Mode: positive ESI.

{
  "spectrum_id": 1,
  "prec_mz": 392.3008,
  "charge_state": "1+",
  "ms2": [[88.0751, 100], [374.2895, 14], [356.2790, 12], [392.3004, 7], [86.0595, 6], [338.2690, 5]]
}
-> Likely formula C20H41NO6 ([M+H]+, ion C20H42NO6+). (p = 0.89). It comes off at 542 s.
Annotated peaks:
- m/z 86.0595 C4H8NO+
- m/z 88.0751 C4H10NO+
- m/z 356.2790 C20H38NO4+
- m/z 374.2895 C20H40NO5+
- m/z 392.3004 C20H42NO6+ (precursor)

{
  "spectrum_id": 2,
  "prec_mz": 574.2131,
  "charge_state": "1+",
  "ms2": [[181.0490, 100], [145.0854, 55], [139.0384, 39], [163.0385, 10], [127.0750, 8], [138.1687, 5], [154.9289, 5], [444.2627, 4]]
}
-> Formula C25H32O14 ([M+NH4]+), rings plus double bonds: 10. No structure assigned. It comes off at 540 s.
Annotated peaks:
- m/z 127.0750 C7H11O2+
- m/z 139.0384 C7H7O3+
- m/z 145.0854 C7H13O3+
- m/z 163.0385 C9H7O3+
- m/z 181.0490 C9H9O4+

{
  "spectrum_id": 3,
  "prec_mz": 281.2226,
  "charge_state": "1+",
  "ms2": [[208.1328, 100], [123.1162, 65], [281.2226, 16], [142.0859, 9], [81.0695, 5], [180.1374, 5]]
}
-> Likely formula C16H28N2O2 ([M+H]+, ion C16H29N2O2+). (p = 0.97). It comes off at 551 s.
Possible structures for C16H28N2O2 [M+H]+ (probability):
- 0.23 CC(C)C1CC(=O)N(C2CC(C)(C)NC(C)(C)C2)C1=O
- 0.08 CCCC1CC(=O)N(C2CC(C)(C)NC(C)(C)C2)C1=O
- 0.69 none of these
Annotated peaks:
- m/z 81.0695 C6H9+
- m/z 123.1162 C9H15+
- m/z 142.0859 C7H12NO2+
- m/z 180.1374 C11H18NO+
- m/z 208.1328 C12H18NO2+
- m/z 281.2226 C16H29N2O2+ (precursor)

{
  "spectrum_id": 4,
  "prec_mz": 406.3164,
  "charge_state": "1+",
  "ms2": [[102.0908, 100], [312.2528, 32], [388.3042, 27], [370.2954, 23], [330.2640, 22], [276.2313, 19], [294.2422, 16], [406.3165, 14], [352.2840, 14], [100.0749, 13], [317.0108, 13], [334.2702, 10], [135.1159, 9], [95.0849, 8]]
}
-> Likely formula C21H43NO6 ([M+H]+, ion C21H44NO6+). (p = 0.72). It comes off at 561 s.
Annotated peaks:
- m/z 95.0849 C7H11+
- m/z 100.0749 C5H10NO+
- m/z 102.0908 C5H12NO+
- m/z 135.1159 C10H15+
- m/z 276.2313 C18H30NO+
- m/z 294.2422 C18H32NO2+
- m/z 312.2528 C18H34NO3+
- m/z 352.2840 C21H38NO3+
- m/z 388.3042 C21H42NO5+
- m/z 406.3165 C21H44NO6+ (precursor)

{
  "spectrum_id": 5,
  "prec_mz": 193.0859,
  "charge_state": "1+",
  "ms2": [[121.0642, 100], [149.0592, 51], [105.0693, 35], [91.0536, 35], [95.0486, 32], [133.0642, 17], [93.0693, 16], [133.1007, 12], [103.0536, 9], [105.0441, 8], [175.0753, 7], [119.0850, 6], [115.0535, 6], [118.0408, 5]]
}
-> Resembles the [M+H-H2O]+ spectrum of Genipin (COC(=O)C1=COC(O)C2C(CO)=CCC12, m/z 209.0808); the precursor differs by -O. That gives C11H13O3+. The link is tentative. It comes off at 539 s.
Annotated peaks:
- m/z 91.0536 C7H7+
- m/z 93.0693 C7H9+
- m/z 95.0486 C6H7O+
- m/z 103.0536 C8H7+
- m/z 105.0693 C8H9+
- m/z 115.0535 C9H7+
- m/z 119.0850 C9H11+
- m/z 121.0642 C8H9O+
- m/z 133.0642 C9H9O+
- m/z 149.0592 C9H9O2+
- m/z 175.0753 C11H11O2+

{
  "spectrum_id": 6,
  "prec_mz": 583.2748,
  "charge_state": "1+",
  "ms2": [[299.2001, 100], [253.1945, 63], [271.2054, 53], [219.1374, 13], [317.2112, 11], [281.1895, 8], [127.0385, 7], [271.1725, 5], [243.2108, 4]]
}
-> The ion is C29H43O12+. (p = 0.98). It comes off at 550 s.
Annotated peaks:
- m/z 127.0385 C6H7O3+
- m/z 219.1374 C14H19O2+
- m/z 253.1945 C19H25+
- m/z 271.2054 C19H27O+
- m/z 281.1895 C20H25O+
- m/z 299.2001 C20H27O2+

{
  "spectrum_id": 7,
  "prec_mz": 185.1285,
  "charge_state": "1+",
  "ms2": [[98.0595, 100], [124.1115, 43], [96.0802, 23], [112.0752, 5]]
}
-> The ion is C9H17N2O2+. (p = 0.99). It comes off at 558 s.
Annotated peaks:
- m/z 96.0802 C6H10N+
- m/z 98.0595 C5H8NO+
- m/z 112.0752 C6H10NO+
- m/z 124.1115 C8H14N+

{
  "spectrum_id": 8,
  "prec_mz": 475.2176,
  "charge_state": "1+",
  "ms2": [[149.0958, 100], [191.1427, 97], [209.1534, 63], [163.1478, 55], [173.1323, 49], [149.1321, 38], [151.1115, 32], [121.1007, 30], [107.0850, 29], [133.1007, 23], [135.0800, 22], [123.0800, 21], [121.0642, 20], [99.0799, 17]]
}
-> The ion is C22H35O11+. (p = 1.00). It comes off at 557 s.
Annotated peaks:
- m/z 99.0799 C6H11O+
- m/z 107.0850 C8H11+
- m/z 121.0642 C8H9O+
- m/z 121.1007 C9H13+
- m/z 123.0800 C8H11O+
- m/z 133.1007 C10H13+
- m/z 135.0800 C9H11O+
- m/z 149.0958 C10H13O+
- m/z 149.1321 C11H17+
- m/z 151.1115 C10H15O+
- m/z 163.1478 C12H19+
- m/z 173.1323 C13H17+
- m/z 191.1427 C13H19O+
- m/z 209.1534 C13H21O2+

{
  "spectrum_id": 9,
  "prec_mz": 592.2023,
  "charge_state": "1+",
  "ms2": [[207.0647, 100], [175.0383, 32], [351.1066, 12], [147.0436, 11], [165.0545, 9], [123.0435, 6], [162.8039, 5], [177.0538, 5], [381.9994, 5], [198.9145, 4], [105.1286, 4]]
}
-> The ion is C28H34NO13+. (p = 0.99). It comes off at 555 s.
Possible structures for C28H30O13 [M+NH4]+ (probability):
- 0.07 COC(=O)C1(O)CC(O)C(OC(=O)C=Cc2cc(OC)c(O)c(OC)c2)C(OC(=O)C=Cc2ccc(O)c(O)c2)C1
- 0.04 COC(=O)C1(O)CC(O)C(OC(=O)C=Cc2ccc(O)c(O)c2)C(OC(=O)C=Cc2cc(OC)c(O)c(OC)c2)C1
- 0.03 COC(=O)C1(O)CC(OC(=O)C=Cc2ccc(O)c(O)c2)C(O)C(OC(=O)C=Cc2cc(OC)c(O)c(OC)c2)C1
- 0.86 none of these
Annotated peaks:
- m/z 123.0435 C7H7O2+
- m/z 147.0436 C9H7O2+
- m/z 165.0545 C9H9O3+
- m/z 175.0383 C10H7O3+
- m/z 177.0538 C10H9O3+
- m/z 207.0647 C11H11O4+
- m/z 351.1066 C17H19O8+

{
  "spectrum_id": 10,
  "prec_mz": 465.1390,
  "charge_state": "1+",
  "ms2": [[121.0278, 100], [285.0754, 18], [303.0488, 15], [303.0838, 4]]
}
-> Likely formula C22H24O11 ([M+H]+, ion C22H25O11+). (p = 0.91). It comes off at 554 s.
Annotated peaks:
- m/z 121.0278 C7H5O2+
- m/z 285.0754 C16H13O5+
- m/z 303.0488 C15H11O7+

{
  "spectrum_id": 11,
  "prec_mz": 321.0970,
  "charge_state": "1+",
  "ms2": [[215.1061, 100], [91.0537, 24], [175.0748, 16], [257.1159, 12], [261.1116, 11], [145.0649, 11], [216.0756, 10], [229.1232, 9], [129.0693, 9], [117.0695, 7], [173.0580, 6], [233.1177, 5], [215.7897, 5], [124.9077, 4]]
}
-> Ion formula probably C16H17O7+. (p = 0.52). It comes off at 556 s.
Annotated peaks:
- m/z 91.0537 C7H7+
- m/z 117.0695 C9H9+
- m/z 129.0693 C10H9+
- m/z 145.0649 C10H9O+
- m/z 173.0580 C11H9O2+
- m/z 175.0748 C11H11O2+
- m/z 215.1061 C14H15O2+

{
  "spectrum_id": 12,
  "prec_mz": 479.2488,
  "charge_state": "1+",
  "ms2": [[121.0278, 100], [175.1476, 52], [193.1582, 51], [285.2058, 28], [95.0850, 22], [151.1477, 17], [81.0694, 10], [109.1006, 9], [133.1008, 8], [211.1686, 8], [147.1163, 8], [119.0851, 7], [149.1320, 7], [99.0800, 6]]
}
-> The ion is C22H39O11+. Another ion of the same compound would help confirm this. (p = 0.90). It comes off at 560 s.
Annotated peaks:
- m/z 81.0694 C6H9+
- m/z 95.0850 C7H11+
- m/z 99.0800 C6H11O+
- m/z 109.1006 C8H13+
- m/z 119.0851 C9H11+
- m/z 121.0278 C7H5O2+
- m/z 133.1008 C10H13+
- m/z 147.1163 C11H15+
- m/z 149.1320 C11H17+
- m/z 151.1477 C11H19+
- m/z 175.1476 C13H19+
- m/z 193.1582 C13H21O+
- m/z 211.1686 C13H23O2+

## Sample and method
Source: Sorghum bicolor
Acquired on: Orbitrap Fusion
Method: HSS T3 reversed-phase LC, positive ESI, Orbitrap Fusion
Strain: accession PI56
Material: root
Dataset: Sorghum Root Metabolomics
Tags: Sorghum, root, plant
MassIVE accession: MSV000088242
